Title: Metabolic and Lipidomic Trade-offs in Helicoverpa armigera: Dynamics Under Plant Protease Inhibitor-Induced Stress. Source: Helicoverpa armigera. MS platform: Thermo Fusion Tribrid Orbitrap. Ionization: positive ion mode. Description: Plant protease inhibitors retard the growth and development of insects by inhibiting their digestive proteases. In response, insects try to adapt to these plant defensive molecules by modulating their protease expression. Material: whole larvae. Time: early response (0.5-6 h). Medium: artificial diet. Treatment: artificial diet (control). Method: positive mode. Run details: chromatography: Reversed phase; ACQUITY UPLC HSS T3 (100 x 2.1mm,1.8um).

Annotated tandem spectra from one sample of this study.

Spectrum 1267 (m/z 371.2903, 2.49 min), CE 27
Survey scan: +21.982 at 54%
strong (>30%): 129.0651 [C5H9N2O2+] 130.0491 [C5H8NO3+] 147.0754 [C5H11N2O3+]
medium (5-30%): 83.0600 [C4H7N2+] 84.0440 [C4H6NO+] 101.0704 [C4H9N2O+] 242.2462 [C15H32NO+]
weak (<5%): 95.0848 [C7H11+] 102.0541 109.1003 123.1159 225.2199
Result: C20H39N2O4+; most likely C20H38N2O4 as [M+H]+. No structure assigned. Class: Carboxylic acids and derivatives. Confidence 0.99.
Possible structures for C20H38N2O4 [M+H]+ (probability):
  5-amino-5-oxo-2-(pentadecanoylamino)pentanoic acid, CCCCCCCCCCCCCCC(=O)NC(CCC(N)=O)C(=O)O (in silico): 0.09
  not listed: 0.91

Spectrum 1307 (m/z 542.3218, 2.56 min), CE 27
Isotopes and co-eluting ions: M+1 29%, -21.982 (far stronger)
strong (>30%): 104.1065 [C5H14NO+] 146.9809 [C2H5NaO4P+] 483.2452 [C23H41NaO7P+ loss of C3H9N]
medium (5-30%): 86.0960 [C5H12N+] 337.2715 [C21H37O3+] 359.2533 [C21H36NaO3+] 542.3185 [C26H50NNaO7P+ precursor]
Result: Ion formula C26H50NNaO7P+; adduct and structure open. Class: Glycerophospholipids. Confidence 0.99.

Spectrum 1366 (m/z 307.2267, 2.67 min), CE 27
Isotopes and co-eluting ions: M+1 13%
strong (>30%): 95.0849 [C7H11+] 125.0951 [C8H13O+] 133.1003 [C10H13+] 219.1727 [C15H23O+ loss of C4H8O2] 275.1987 [C18H27O2+ loss of CH4O]
medium (5-30%): 81.0693 [C6H9+] 93.0694 [C7H9+] 105.0690 [C8H9+] 107.0849 [C8H11+] 119.0847 [C9H11+] 123.0797 [C8H11O+] 147.1159 [C11H15+] 149.0948 [C10H13O+] 307.2235 [C19H31O3+ precursor]
Result: Ion formula C19H31O3+; adduct and structure open. Confidence 1.00.

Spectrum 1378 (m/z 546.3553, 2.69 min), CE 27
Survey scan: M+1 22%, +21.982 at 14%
strong (>30%): 184.0720 [C5H15NO4P+]
medium (5-30%): 207.9967 339.2867 [C21H39O3+] 459.2450
weak (<5%): 120.9652
Result: Level 3: related to LPC 20:2, with -H2 (-2.0157 Da). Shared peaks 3, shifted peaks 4. Formula C28H52NO7P, [M+H]+. Likely change: two fewer hydrogens (one more ring or double bond). The scaffold is a hypothesis.

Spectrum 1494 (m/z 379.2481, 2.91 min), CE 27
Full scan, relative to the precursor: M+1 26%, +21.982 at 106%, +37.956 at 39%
strong (>30%): 85.0643 [C5H9O+] 127.0746 [C7H11O2+] 153.0901 [C9H13O2+] 171.1003 [C9H15O3+]
medium (5-30%): 81.0694 [C6H9+] 89.0592 91.0384 [C3H7O3+] 109.0640 [C7H9O+] 111.0798 [C7H11O+] 125.0951 [C8H13O+] 133.1002 [C10H13+] 148.8371 148.8473 149.0951 [C10H13O+]
Result: C22H35O5+; most likely C22H34O5 as [M+H]+. No structure assigned. Confidence 0.92.

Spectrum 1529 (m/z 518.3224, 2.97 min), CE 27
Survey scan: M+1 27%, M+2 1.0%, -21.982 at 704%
strong (>30%): 146.9808 [C2H5NaO4P+] 313.2714 [C19H37O3+] 459.2450 [C21H41NaO7P+ loss of C3H9N] 518.3181 [C24H50NNaO7P+ precursor]
medium (5-30%): 86.0960 [C5H12N+]
weak (<5%): 335.2533
Result: Ion formula C24H50NNaO7P+; adduct and structure open. Confidence 1.00.

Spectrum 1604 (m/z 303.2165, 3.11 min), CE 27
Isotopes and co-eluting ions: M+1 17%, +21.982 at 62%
strong (>30%): 89.0228 [C3H5O3+]
medium (5-30%): 145.0849 [C7H13O3+]
Result: Ion formula C16H31O5+; adduct and structure open. Confidence 0.94.

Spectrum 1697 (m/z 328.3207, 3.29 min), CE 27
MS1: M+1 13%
strong (>30%): 310.3081 [C20H40NO+ loss of H2O]
medium (5-30%): 328.3186 [C20H42NO2+ precursor]
weak (<5%): 100.0752 [C5H10NO+]
Result: C20H42NO2+; most likely C20H41NO2 as [M+H]+. No structure assigned. Confidence 0.96.

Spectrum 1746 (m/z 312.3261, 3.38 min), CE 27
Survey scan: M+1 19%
strong (>30%): 312.3238 [C20H42NO+ precursor]
weak (<5%): 83.0849 [C6H11+] 88.0750 [C4H10NO+] 268.2980 [C18H38N+ loss of C2H4O] 294.3135 [C20H40N+ loss of H2O]
Result: Ion formula C20H42NO+; adduct and structure open. Confidence 0.99.

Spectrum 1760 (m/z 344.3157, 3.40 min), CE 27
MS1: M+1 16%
strong (>30%): 88.0752 [C4H10NO+] 283.2611 [C18H35O2+ loss of C2H7NO]
medium (5-30%): 106.0857 [C4H12NO2+] 344.3141 [C20H42NO3+ precursor]
Result: Ion formula C20H42NO3+; adduct and structure open. Class: Fatty Acyls. Confidence 1.00.

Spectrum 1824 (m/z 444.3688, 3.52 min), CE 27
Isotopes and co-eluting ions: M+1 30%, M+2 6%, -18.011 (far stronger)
strong (>30%): 444.3654 [C25H50NO5+ precursor]
medium (5-30%): 85.0280 [C4H5O2+] 145.0487 [C6H9O4+]
weak (<5%): 103.0385 [C4H7O3+] 144.1010 [C7H14NO2+] 247.2400 265.2508 [C18H33O+] 283.1883 359.0265 367.2817 [C22H39O4+ loss of C3H11NO] 385.2916 [C22H41O5+ loss of C3H9N]
Result: Fragments are those of a acylcarnitine. Mass fits CAR 18:0;O, C25H49NO5, as [M+H]+.

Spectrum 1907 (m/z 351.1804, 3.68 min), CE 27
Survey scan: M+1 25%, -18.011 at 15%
strong (>30%): 147.0795 [C10H11O+]
medium (5-30%): 97.0641 [C6H9O+] 127.0745 [C7H11O2+] 151.0743 [C9H11O2+]
weak (<5%): 97.0279 165.0898 169.0845
Result: Ion formula C19H27O6+; adduct and structure open. Confidence 0.99.

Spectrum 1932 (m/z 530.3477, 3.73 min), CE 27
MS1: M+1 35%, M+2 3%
strong (>30%): 133.1004 [C10H13+]
medium (5-30%): 111.0799 [C7H11O+] 149.0952 [C10H13O+] 153.0900 [C9H13O2+] 171.1005 [C9H15O3+] 189.1109 [C9H17O4+]
weak (<5%): 85.0644 91.0538 127.0746 147.0795 337.1987 485.2864
Result: Ion formula C31H48NO6+; adduct and structure open. Confidence 0.97.

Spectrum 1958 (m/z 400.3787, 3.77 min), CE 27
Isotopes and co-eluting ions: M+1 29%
strong (>30%): 85.0280 [C4H5O2+] 200.1995 [C12H26NO+] 400.3773 [C24H50NO3+ precursor]
medium (5-30%): 171.1368 [C10H19O2+] 227.1989 [C14H27O2+] 256.2617 [C16H34NO+] 341.2661
weak (<5%): 143.1061 [C8H15O2+] 144.1015 148.8300 148.8421 239.2361 [C16H31O+] 284.2939 [C18H38NO+] 338.3408 [C22H44NO+ loss of C2H6O2]
Result: Ion formula C24H50NO3+; adduct and structure open. Confidence 0.96.
Possible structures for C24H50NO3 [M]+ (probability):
  CCCCCCCCCCCCCCCCCOC(CC(=O)O)C[N+](C)(C)C (in silico): 0.07
  CCCCCCCCCCCCCCCCCOC(=O)CC(O)C[N+](C)(C)C (in silico): 0.06
  not listed: 0.87

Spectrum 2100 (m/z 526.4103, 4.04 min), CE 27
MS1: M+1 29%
strong (>30%): 256.2617 [C16H34NO+] 526.4066 [C30H56NO6+ precursor]
medium (5-30%): 89.0593 133.0851
weak (<5%): 169.0847 177.1111 197.0797 [C10H13O4+] 274.2721 297.1675 [C16H25O5+] 327.1983 341.3028 [C21H41O3+]
Result: Formula C30H55NO6 ([M+H]+), rings plus double bonds: 4. No structure assigned.

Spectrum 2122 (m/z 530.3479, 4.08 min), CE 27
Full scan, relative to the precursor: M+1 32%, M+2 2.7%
strong (>30%): 133.1004 [C10H13+]
medium (5-30%): 149.0951 [C10H13O+] 153.0900 [C9H13O2+] 171.1005 [C9H15O3+] 189.1109 [C9H17O4+]
weak (<5%): 85.0644 91.0538 111.0799 [C7H11O+] 127.0747 147.0796 337.1987 485.2862
Result: Ion formula C31H48NO6+; adduct and structure open. Class: Benzene and substituted derivatives. Confidence 0.97.

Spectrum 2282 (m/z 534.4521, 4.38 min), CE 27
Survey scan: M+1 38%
strong (>30%): 256.2617 [C16H34NO+] 534.4481 [C33H60NO4+ precursor]
medium (5-30%): 219.1729 [C15H23O+]
weak (<5%): 87.0436 305.2091 [C19H29O3+] 478.3862
Result: Ion formula probably C33H60NO4+. Confidence 0.52.

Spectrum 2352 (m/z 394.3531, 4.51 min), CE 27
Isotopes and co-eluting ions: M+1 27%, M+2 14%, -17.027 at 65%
strong (>30%): 89.0592 133.0851 195.1214 [C8H19O5+]
medium (5-30%): 107.0697 [C4H11O3+] 151.0953 [C6H15O4+] 177.1109
weak (<5%): 377.2615
Result: C21H48NO5+; most likely C21H44O5 as [M+NH4]+. No structure assigned. Class: Organooxygen compounds. Confidence 0.98.
Possible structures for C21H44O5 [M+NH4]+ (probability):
  2-[2-[2-(2-tridecoxyethoxy)ethoxy]ethoxy]ethanol, CCCCCCCCCCCCCOCCOCCOCCOCCO: 0.13
  2-[2-[2-(2-tridecan-7-yloxyethoxy)ethoxy]ethoxy]ethanol, CCCCCCC(CCCCCC)OCCOCCOCCOCCO: 0.06
  CCCCCCCCCCCC(C)OCCOCCOCCOCCO (in silico): 0.04
  not listed: 0.77

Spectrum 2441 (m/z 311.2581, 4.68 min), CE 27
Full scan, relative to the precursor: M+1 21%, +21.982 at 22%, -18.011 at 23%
strong (>30%): 81.0695 [C6H9+] 95.0851 [C7H11+] 97.1007 [C7H13+] 99.0799 [C6H11O+] 107.0850 [C8H11+] 109.1006 [C8H13+] 121.1005 [C9H13+] 125.0953 [C8H13O+] 135.1160 [C10H15+] 147.1159 [C11H15+] 153.1264 [C10H17O+] 243.2090 [C18H27+ loss of CH8O3] 261.2195 [C18H29O+ loss of CH6O2] 279.2299 [C18H31O2+ loss of CH4O]
Result: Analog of FA 18:2;O; mass difference +14.0157, +CH2. 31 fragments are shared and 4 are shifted. Formula C19H34O3, [M+H]+. Most simply one more CH2 (methylated form or homolog), position undetermined. The formula is firmer than the structure.

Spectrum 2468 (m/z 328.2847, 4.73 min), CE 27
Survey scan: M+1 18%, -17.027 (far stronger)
strong (>30%): 81.0695 [C6H9+] 95.0850 [C7H11+] 97.1007 [C7H13+] 107.0850 [C8H11+] 109.1005 [C8H13+] 123.1161 [C9H15+] 125.0954 [C8H13O+] 135.1159 [C10H15+] 137.1315 [C10H17+] 261.2199 [C18H29O+ loss of CH9NO2] 279.2299 [C18H31O2+ loss of CH7NO]
medium (5-30%): 121.1005 [C9H13+] 147.1159 [C11H15+] 310.2716 [C19H36NO2+ loss of H2O]
Result: Ion formula C19H38NO3+; adduct and structure open. Confidence 1.00.

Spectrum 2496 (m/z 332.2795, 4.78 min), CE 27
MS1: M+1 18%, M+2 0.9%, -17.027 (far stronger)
strong (>30%): 139.1109 [C9H15O+] 185.1161 203.1265 [C10H19O4+]
medium (5-30%): 121.1005 [C9H13+] 149.0952 [C10H13O+] 157.1213 [C9H17O2+] 167.1057 [C10H15O2+] 259.1887 [C14H27O4+ loss of C4H11N]
weak (<5%): 81.0695 111.1163 131.0848
Result: Ion formula C18H38NO4+; adduct and structure open. Confidence 1.00.

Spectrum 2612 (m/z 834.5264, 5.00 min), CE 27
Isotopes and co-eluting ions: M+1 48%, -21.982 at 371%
strong (>30%): 651.4550
medium (5-30%): 86.0959 [C5H12N+] 89.0592 133.0851 184.0720 775.4466 [C41H69NaO10P+ loss of C3H9N]
weak (<5%): 185.0755 834.5180 [C44H78NNaO10P+ precursor]
Result: Ion formula C44H78NNaO10P+; adduct and structure open. Class: Glycerophospholipids. This ion alone may not settle the call. Confidence 0.95.

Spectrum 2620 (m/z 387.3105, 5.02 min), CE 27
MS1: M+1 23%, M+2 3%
strong (>30%): 75.0437 [C3H7O2+] 81.0695 [C6H9+] 83.0851 [C6H11+] 85.1007 [C6H13+] 95.0850 [C7H11+] 97.1006 [C7H13+] 109.1006 [C8H13+] 123.1161 [C9H15+] 131.0694 [C6H11O3+] 239.2351 [C16H31O+]
medium (5-30%): 111.1161 [C8H15+] 137.1315 [C10H17+] 313.2715 [C19H37O3+ loss of C3H6O2] 387.3086 [C22H43O5+ precursor]
Result: Ion formula C22H43O5+; adduct and structure open. Confidence 0.96.

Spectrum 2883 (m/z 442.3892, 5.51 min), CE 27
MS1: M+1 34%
strong (>30%): 85.0279 [C4H5O2+] 442.3860 [C26H52NO4+ precursor]
medium (5-30%): 383.3127 [C23H43O4+ loss of C3H9N]
weak (<5%): 87.1076 90.9759 95.0846 144.1005 202.1597 220.9324 225.1017 306.3705 317.0896 411.1631
Result: acylcarnitine; CAR 19:0; C26H51NO4; [M+H]+.

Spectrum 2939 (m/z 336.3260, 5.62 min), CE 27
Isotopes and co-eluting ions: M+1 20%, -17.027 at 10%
strong (>30%): 81.0695 [C6H9+] 83.0851 [C6H11+] 95.0850 [C7H11+] 97.1006 [C7H13+] 103.0747 109.1006 [C8H13+] 123.1163 [C9H15+] 133.1006 [C10H13+] 135.1161 [C10H15+] 161.1317 [C12H17+] 301.2869 [C22H37+ loss of H2O + NH3] 319.2972 [C22H39O+ loss of NH3] 336.3251 [C22H42NO+ precursor]
medium (5-30%): 121.1006 [C9H13+]
Result: Ion formula C22H42NO+; adduct and structure open. Confidence 0.99.

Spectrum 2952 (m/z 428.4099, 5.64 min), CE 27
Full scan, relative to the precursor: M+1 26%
strong (>30%): 200.1995 [C12H26NO+] 255.2300 [C16H31O2+] 428.4065 [C26H54NO3+ precursor]
weak (<5%): 85.0280 [C4H5O2+] 102.0908 218.2100
Result: Ion formula probably C26H54NO3+. Confidence 0.58.

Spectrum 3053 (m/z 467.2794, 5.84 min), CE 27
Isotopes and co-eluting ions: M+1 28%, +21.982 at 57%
strong (>30%): 133.1004 [C10H13+]
medium (5-30%): 213.1260 [C15H17O+]
weak (<5%): 89.0592 91.0537 147.0795 [C10H11O+] 149.0949 185.1313 319.1886
Result: Ion formula probably C29H39O5+. Confidence 0.54.

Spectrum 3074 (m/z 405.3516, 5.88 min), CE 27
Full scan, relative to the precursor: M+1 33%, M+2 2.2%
strong (>30%): 405.3488 [C30H45+ precursor]
medium (5-30%): 81.0695 [C6H9+] 95.0851 [C7H11+] 107.0850 [C8H11+] 109.1006 [C8H13+] 119.0848 [C9H11+] 121.1005 [C9H13+] 123.1161 [C9H15+] 135.1160 [C10H15+] 147.1159 [C11H15+] 149.1316 [C11H17+] 159.1158 [C12H15+] 161.1314 [C12H17+] 173.1313 [C13H17+]
Result: Ion formula C30H45+; adduct and structure open. Confidence 0.98.

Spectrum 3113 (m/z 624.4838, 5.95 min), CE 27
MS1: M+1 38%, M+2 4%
strong (>30%): 277.2142 [C18H29O2+]
medium (5-30%): 81.0695 [C6H9+] 93.0694 [C7H9+] 95.0850 [C7H11+] 99.0799 [C6H11O+] 125.0953 [C8H13O+] 135.1160 [C10H15+] 149.1315 [C11H17+] 151.1108 [C10H15O+] 161.1314 [C12H17+] 189.1109 [C9H17O4+] 195.1367 [C12H19O2+] 259.2038 [C18H27O+] 295.2247 [C18H31O3+]
Result: Ion formula probably C36H66NO7+. Confidence 0.51.

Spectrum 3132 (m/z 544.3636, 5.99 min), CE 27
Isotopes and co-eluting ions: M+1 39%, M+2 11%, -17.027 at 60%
strong (>30%): 133.1004 [C10H13+]
medium (5-30%): 127.0746 [C7H11O2+] 147.0794 [C10H11O+] 153.0900 [C9H13O2+] 171.1003 [C9H15O3+] 213.1471 [C12H21O3+] 231.1575 [C12H23O4+]
weak (<5%): 91.0538 111.0800 149.0952 485.2594
Result: Ion formula probably C32H50NO6+. Confidence 0.69.

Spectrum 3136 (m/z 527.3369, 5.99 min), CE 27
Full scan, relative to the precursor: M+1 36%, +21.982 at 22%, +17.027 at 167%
strong (>30%): 133.1004 [C10H13+]
medium (5-30%): 91.0538 [C7H7+]
weak (<5%): 89.0592 147.0796 [C10H11O+] 153.0900
Result: Ion formula probably C32H47O6+. Confidence 0.80.

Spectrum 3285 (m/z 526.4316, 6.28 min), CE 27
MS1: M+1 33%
strong (>30%): 89.0592 133.0851 177.1109 327.1991 [C14H31O8+]
medium (5-30%): 256.2617 [C16H34NO+] 284.2927 [C18H38NO+] 466.3619
weak (<5%): 221.1380 239.1474 [C10H23O6+] 283.1733 [C12H27O7+] 314.3863 414.3386 442.2870 499.1091
Result: Ion formula C27H60NO8+; adduct and structure open. Class: Organooxygen compounds. Confidence 0.99.

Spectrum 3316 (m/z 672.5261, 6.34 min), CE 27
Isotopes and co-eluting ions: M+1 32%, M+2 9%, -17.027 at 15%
strong (>30%): 89.0592 [C4H9O2+] 133.0850 [C6H13O3+]
medium (5-30%): 133.9088 177.1110 [C8H17O4+] 213.8199 221.1371 [C10H21O5+] 239.0686 409.4492 409.4884 459.2786 [C20H43O11+]
Result: C34H74NO11+; most likely C34H70O11 as [M+NH4]+. No structure assigned. Class: Organooxygen compounds. Confidence 0.90.
Possible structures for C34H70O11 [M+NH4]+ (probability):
  CCCCCCCCCCCCCCOCCOCCOCCOCCOCCOCCOCCOCCOCCOCCO: 0.28
  CCCCCCCCCCCCC(C)OCCOCCOCCOCCOCCOCCOCCOCCOCCOCCO (in silico): 0.05
  not listed: 0.67
